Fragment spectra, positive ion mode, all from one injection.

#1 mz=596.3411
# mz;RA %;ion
155.0816;32.6;C7H11N2O2+
169.1336;97.3;C9H17N2O+
187.1078;55.3;C8H15N2O3+
226.1553;24.5;C11H20N3O2+
244.1293;79.7;C10H18N3O4+
254.1500;74.2;C12H20N3O3+
311.1714;23.8;
325.2236;100.0;
353.2183;40.4;
382.2450;98.7;
410.2400;79.2;C19H32N5O5+
440.2505;88.3;C20H34N5O6+
497.2721;27.0;C22H37N6O7+ loss of C5H9NO
596.3416;54.5;C27H46N7O8+ precursor
Call: C27H46N7O8+; most likely C27H45N7O8 as [M+H]+. No structure assigned. Class: Polypeptides. RT = 2.0 min.
Ranked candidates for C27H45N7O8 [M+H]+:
CC(NC(=O)C1CCCN1C(=O)CNC(=O)C(NC(=O)C1CCCN1C(=O)CNC(=O)C(N)C(C)C)C(C)C)C(=O)O (in silico), p=13%
other, p=87%

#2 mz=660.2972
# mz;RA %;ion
127.0866;39.1;C6H11N2O+
155.0815;33.9;C7H11N2O2+
171.0765;15.7;C7H11N2O3+
189.0871;30.0;C7H13N2O4+
229.1337;13.0;C14H17N2O+
245.1134;20.7;C10H17N2O5+
257.1284;13.6;C15H17N2O2+
268.1293;14.9;C12H18N3O4+
325.1509;24.4;
375.1658;17.0;
444.2242;60.6;
454.2083;15.7;
472.2193;100.0;
473.2225;15.4;
Call: C30H42N7O10+; most likely C30H41N7O10 as [M+H]+. No structure assigned. RT = 2.1 min

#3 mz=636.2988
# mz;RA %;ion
120.0808;9.6;
171.0764;13.0;C7H11N2O3+
173.0921;7.2;C7H13N2O3+
177.1022;4.3;C10H13N2O+
212.1030;17.0;C9H14N3O3+
260.1242;100.0;C10H18N3O5+
261.1279;7.2;
349.1872;16.6;
407.1925;7.2;
Call: C28H42N7O10+; most likely C28H41N7O10 as [M+H]+. No structure assigned. RT = 2.1 min

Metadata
Source: Bacillus sp. OK077
MS platform: Q Exactive
Study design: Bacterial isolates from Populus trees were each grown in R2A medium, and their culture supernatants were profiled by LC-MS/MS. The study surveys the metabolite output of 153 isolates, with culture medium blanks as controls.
Run details: method: C18 reverse phase, positive mode, Q Exactive; extract: methanol-water (1:1); medium: R2A; strain: Bacillus sp. OK077; material: culture supernatant
Title: Populus trees 153 microbial isolates
Tags: Populus tree, Plant-microbiome
